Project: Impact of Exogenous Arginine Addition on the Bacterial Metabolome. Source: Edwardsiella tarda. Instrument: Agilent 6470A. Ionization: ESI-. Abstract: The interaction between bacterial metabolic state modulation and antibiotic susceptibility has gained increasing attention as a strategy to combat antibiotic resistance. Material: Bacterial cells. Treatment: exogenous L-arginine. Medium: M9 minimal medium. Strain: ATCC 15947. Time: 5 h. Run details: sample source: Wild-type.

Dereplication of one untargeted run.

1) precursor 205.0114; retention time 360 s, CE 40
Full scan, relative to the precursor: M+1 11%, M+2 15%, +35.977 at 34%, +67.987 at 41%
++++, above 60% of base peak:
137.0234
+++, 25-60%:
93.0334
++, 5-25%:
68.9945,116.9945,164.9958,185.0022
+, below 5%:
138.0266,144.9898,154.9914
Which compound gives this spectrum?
C8H6NaO5-; most likely C7H6O3 as [M-H+HCOONa]-. No structure assigned. This ion alone may not settle the call.
Peak assignments: 137.0234 C7H5O3- (CHNaO2 lost) | 93.0334 C6H5O- | 68.9945 CH2NaO2-

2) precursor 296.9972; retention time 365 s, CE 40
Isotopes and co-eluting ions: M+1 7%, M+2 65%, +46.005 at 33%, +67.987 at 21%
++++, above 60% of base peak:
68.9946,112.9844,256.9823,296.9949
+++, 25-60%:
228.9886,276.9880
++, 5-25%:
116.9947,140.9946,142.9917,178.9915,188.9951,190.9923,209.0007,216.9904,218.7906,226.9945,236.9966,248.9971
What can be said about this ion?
Ion formula C8H4F3N2O7-; adduct and structure open. This ion alone may not settle the call.
Peak assignments: 296.9949 precursor | 276.9880 C8H3F2N2O7- (HF lost) | 190.9923 C4H3N2O7- | 116.9947 C5F3- | 112.9844 C2F3O2- | 68.9946 CF3-

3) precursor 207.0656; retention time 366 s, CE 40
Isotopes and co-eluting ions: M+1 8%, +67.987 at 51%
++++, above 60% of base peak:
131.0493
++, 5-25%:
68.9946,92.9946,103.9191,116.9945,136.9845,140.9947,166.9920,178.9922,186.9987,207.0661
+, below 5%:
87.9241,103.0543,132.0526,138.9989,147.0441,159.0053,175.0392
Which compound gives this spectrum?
C11H11O4-; most likely C11H12O4 as [M-H]-. No structure assigned.
Peak assignments: 207.0661 precursor | 131.0493 C9H7O- (C2H4O3 lost) | 103.0543 C8H7-

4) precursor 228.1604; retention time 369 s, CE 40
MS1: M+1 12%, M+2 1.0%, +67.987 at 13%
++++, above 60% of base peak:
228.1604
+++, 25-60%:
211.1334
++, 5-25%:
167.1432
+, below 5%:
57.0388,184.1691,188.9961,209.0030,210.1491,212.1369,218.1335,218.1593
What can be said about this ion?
Ion formula C12H22NO3-; adduct and structure open. Class: Fatty Acyls.
Peak assignments: 228.1604 precursor | 211.1334 C12H19O3- (NH3 lost) | 210.1491 C12H20NO2- (H2O lost) | 184.1691 C11H22NO- (CO2 lost) | 167.1432 C11H19O- (CH3NO2 lost)

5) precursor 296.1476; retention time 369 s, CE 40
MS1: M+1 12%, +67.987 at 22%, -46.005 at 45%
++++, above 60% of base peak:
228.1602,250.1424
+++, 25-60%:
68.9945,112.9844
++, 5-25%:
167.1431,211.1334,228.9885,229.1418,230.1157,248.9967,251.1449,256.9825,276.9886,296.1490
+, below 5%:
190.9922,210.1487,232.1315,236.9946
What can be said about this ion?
Ion formula C13H23NNaO5-; adduct and structure open. Class: Fatty Acyls. This ion alone may not settle the call.
Peak assignments: 296.1490 precursor | 250.1424 C12H21NNaO3- (CH2O2 lost) | 232.1315 C12H19NNaO2- (CH2O2 + H2O lost) | 228.1602 C12H22NO3- (CHNaO2 lost) | 211.1334 C12H19O3- (CH4NNaO2 lost) | 167.1431 C11H19O- | 112.9844 C2H2NaO4- | 68.9945 CH2NaO2-
